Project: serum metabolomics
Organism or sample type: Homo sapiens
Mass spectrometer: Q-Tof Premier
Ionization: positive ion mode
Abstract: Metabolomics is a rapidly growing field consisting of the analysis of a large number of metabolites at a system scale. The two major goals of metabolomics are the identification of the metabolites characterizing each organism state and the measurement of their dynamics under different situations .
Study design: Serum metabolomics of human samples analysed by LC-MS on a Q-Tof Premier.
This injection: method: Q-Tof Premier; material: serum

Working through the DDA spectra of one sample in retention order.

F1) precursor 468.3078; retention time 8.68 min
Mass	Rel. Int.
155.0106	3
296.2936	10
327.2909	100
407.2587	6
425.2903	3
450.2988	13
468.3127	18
[M+H]+ of LPE 17:0, C22H46NO7P (rule-based lipid annotation).
Peak assignments: 296.2936 = C19H38NO+ (C3H9O6P lost) | 327.2909 = C20H39O3+ (C2H8NO4P lost) | 407.2587 = C20H40O6P+ (C2H7NO lost) | 450.2988 = C22H45NO6P+ (H2O lost) | 468.3127 = precursor

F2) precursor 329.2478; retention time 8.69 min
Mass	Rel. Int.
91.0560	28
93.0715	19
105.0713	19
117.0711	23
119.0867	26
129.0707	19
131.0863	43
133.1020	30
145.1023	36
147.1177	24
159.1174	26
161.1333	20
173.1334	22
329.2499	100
The ion is C22H33O2+.
Peak assignments: 91.0560 = C7H7+ | 93.0715 = C7H9+ | 105.0713 = C8H9+ | 117.0711 = C9H9+ | 119.0867 = C9H11+ | 129.0707 = C10H9+ | 131.0863 = C10H11+ (C12H22O2 lost) | 133.1020 = C10H13+ (C12H20O2 lost) | 145.1023 = C11H13+ (C11H20O2 lost) | 147.1177 = C11H15+ (C11H18O2 lost) | 159.1174 = C12H15+ (C10H18O2 lost) | 161.1333 = C12H17+ (C10H16O2 lost) | 173.1334 = C13H17+ (C9H16O2 lost) | 329.2499 = precursor

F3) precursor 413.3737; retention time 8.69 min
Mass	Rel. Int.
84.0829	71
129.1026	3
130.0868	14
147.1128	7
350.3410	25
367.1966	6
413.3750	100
Level 2: Lys-C18:0 | C24H48N2O3 | [M+H]+ | CCCCCCCCCCCCCCCCCC(=O)NC(CCCCN)C(=O)O The spectrum does not place double bonds or branches.
Peak assignments: 129.1026 = C6H13N2O+ | 130.0868 = C6H12NO2+ | 147.1128 = C6H15N2O2+ | 350.3410 = C23H44NO+ (CH5NO2 lost) | 413.3750 = precursor

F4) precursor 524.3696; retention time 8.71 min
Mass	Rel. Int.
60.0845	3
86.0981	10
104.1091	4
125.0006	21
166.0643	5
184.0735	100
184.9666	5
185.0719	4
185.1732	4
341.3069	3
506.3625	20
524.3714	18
The ion is C26H55NO7P+. Class: Glycerophospholipids.
Peak assignments: 86.0981 = C5H12N+ | 125.0006 = C2H6O4P+ | 166.0643 = C5H13NO3P+ | 184.0735 = C5H15NO4P+ | 506.3625 = C26H53NO6P+ (H2O lost) | 524.3714 = precursor

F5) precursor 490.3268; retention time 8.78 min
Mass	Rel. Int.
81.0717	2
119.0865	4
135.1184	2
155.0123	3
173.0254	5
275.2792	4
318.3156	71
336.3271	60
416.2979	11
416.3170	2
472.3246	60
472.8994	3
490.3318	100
C25H49NO6P+ fits the precursor and fragments; [M+H]+ of C25H48NO6P. Structure not assigned.
Peak assignments: 119.0865 = C9H11+ | 318.3156 = C22H40N+ (C3H9O6P lost) | 336.3271 = C22H42NO+ (C3H7O5P lost) | 472.3246 = C25H47NO5P+ (H2O lost) | 490.3318 = precursor

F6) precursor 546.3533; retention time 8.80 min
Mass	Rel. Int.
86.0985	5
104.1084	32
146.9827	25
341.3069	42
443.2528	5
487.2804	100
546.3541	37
C26H54NO7P, seen as [M+Na]+: LPC 18:0.
Peak assignments: 104.1084 = C5H14NO+ | 146.9827 = C2H5NaO4P+ | 341.3069 = C21H41O3+ | 443.2528 = C21H41NaO6P+ (C5H13NO lost) | 487.2804 = C23H45NaO7P+ (C3H9N lost) | 546.3541 = precursor

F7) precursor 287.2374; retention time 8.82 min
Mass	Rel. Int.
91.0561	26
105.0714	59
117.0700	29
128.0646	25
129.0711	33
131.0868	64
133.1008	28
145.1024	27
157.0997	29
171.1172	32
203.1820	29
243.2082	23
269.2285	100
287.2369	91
The ion is C20H31O+. Class: Fatty Acyls.
Peak assignments: 105.0714 = C8H9+ (C12H22O lost) | 117.0700 = C9H9+ (C11H22O lost) | 129.0711 = C10H9+ (C10H22O lost) | 131.0868 = C10H11+ (C10H20O lost) | 133.1008 = C10H13+ (C10H18O lost) | 145.1024 = C11H13+ (C9H18O lost) | 171.1172 = C13H15+ (C7H16O lost) | 203.1820 = C15H23+ (C5H8O lost) | 269.2285 = C20H29+ (H2O lost) | 287.2369 = precursor

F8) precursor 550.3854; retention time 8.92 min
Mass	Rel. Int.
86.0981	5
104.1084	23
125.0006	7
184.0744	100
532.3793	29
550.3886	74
Lipid: LPC 20:1 (C28H56NO7P, [M+H]+).
Peak assignments: 86.0981 = C5H12N+ | 104.1084 = C5H14NO+ | 125.0006 = C2H6O4P+ | 184.0744 = C5H15NO4P+ | 532.3793 = C28H55NO6P+ (H2O lost) | 550.3886 = precursor

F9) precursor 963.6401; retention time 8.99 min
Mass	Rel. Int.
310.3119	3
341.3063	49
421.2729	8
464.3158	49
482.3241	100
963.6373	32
The ion is C46H97N2O14P2+.
Peak assignments: 341.3063 = C21H41O3+ | 963.6373 = precursor

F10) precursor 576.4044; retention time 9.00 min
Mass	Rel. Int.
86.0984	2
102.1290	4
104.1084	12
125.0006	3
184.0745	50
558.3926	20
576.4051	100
LPC 22:2, C30H58NO7P, [M+H]+; lysophosphatidylcholine by its class-specific fragments. Double-bond position and branching are not determined.
Peak assignments: 102.1290 = C6H16N+ | 104.1084 = C5H14NO+ | 125.0006 = C2H6O4P+ | 184.0745 = C5H15NO4P+ | 558.3926 = C30H57NO6P+ (H2O lost) | 576.4051 = precursor

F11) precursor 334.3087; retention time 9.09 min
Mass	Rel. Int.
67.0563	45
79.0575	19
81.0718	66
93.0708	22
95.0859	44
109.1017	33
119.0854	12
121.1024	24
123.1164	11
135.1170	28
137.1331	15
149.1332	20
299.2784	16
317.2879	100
The ion is C22H40NO+.
Peak assignments: 93.0708 = C7H9+ | 95.0859 = C7H11+ | 109.1017 = C8H13+ | 119.0854 = C9H11+ | 121.1024 = C9H13+ | 123.1164 = C9H15+ | 135.1170 = C10H15+ (C12H25NO lost) | 137.1331 = C10H17+ (C12H23NO lost) | 149.1332 = C11H17+ (C11H23NO lost) | 317.2879 = C22H37O+ (NH3 lost)

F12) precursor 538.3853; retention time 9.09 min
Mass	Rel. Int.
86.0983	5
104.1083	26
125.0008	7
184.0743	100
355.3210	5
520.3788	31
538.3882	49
[M+H]+ of LPC 19:0, C27H56NO7P (rule-based lipid annotation).
Peak assignments: 104.1083 = C5H14NO+ | 125.0008 = C2H6O4P+ | 184.0743 = C5H15NO4P+ | 355.3210 = C22H43O3+ (C5H14NO4P lost) | 520.3788 = C27H55NO6P+ (H2O lost) | 538.3882 = precursor

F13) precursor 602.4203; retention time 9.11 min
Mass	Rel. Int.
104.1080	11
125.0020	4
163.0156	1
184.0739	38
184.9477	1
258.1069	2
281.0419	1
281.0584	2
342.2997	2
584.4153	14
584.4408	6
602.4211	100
lysophosphatidylcholine; LPC 24:3; C32H60NO7P; [M+H]+.
Peak assignments: 104.1080 = C5H14NO+ | 184.0739 = C5H15NO4P+ | 281.0584 = C13H14O5P+ | 342.2997 = C20H40NO3+ | 602.4211 = precursor

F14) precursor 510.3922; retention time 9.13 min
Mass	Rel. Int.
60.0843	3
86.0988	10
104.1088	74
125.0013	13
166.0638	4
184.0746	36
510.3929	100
LPC O-18:0, C26H56NO6P, [M+H]+ (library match). Class: ether lysophosphatidylcholine.
Peak assignments: 104.1088 = C5H14NO+ | 125.0013 = C2H6O4P+ | 184.0746 = C5H15NO4P+ | 510.3929 = precursor

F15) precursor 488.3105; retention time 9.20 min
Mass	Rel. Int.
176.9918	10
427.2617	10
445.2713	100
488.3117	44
C23H48NNaO6P+; most likely C23H48NO6P as [M+Na]+. No structure assigned. Class: Glycerophospholipids.
Peak assignments: 176.9918 = C3H7NaO5P+ | 427.2617 = C21H41NaO5P+ (C2H7NO lost) | 445.2713 = C21H43NaO6P+ (C2H5N lost) | 488.3117 = precursor

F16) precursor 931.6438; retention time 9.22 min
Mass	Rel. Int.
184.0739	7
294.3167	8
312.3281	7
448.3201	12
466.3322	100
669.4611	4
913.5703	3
The ion is C46H97N2O12P2+.
Peak assignments: 184.0739 = C5H15NO4P+ | 294.3167 = C20H40N+ | 312.3281 = C20H42NO+

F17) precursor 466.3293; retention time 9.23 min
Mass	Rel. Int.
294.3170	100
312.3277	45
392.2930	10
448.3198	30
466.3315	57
C23H49NO6P+; most likely C23H48NO6P as [M+H]+. No structure assigned. Class: Glycerophospholipids.
Peak assignments: 294.3170 = C20H40N+ (C3H9O6P lost) | 312.3277 = C20H42NO+ (C3H7O5P lost) | 392.2930 = C20H43NO4P+ (C3H6O2 lost) | 448.3198 = C23H47NO5P+ (H2O lost) | 466.3315 = precursor

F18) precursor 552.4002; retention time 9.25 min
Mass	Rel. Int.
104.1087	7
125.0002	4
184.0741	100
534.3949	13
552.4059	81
Lipid: LPC 20:0 (C28H58NO7P, [M+H]+). Branching and the place of the chain on the backbone are not determined.
Peak assignments: 104.1087 = C5H14NO+ | 125.0002 = C2H6O4P+ | 184.0741 = C5H15NO4P+ | 534.3949 = C28H57NO6P+ (H2O lost) | 552.4059 = precursor

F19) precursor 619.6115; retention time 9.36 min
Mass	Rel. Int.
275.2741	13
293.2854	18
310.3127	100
The ion is C40H79N2O2+.
Peak assignments: 275.2741 = C20H35+ | 293.2854 = C20H37O+ | 310.3127 = C20H40NO+

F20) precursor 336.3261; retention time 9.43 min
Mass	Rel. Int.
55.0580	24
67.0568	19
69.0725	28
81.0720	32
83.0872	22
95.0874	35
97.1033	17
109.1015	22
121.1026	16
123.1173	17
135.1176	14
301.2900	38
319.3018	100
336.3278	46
The ion is C22H42NO+.
Peak assignments: 83.0872 = C6H11+ | 109.1015 = C8H13+ | 121.1026 = C9H13+ | 123.1173 = C9H15+ | 135.1176 = C10H15+ | 301.2900 = C22H37+ (H2O + NH3 lost) | 319.3018 = C22H39O+ (NH3 lost) | 336.3278 = precursor
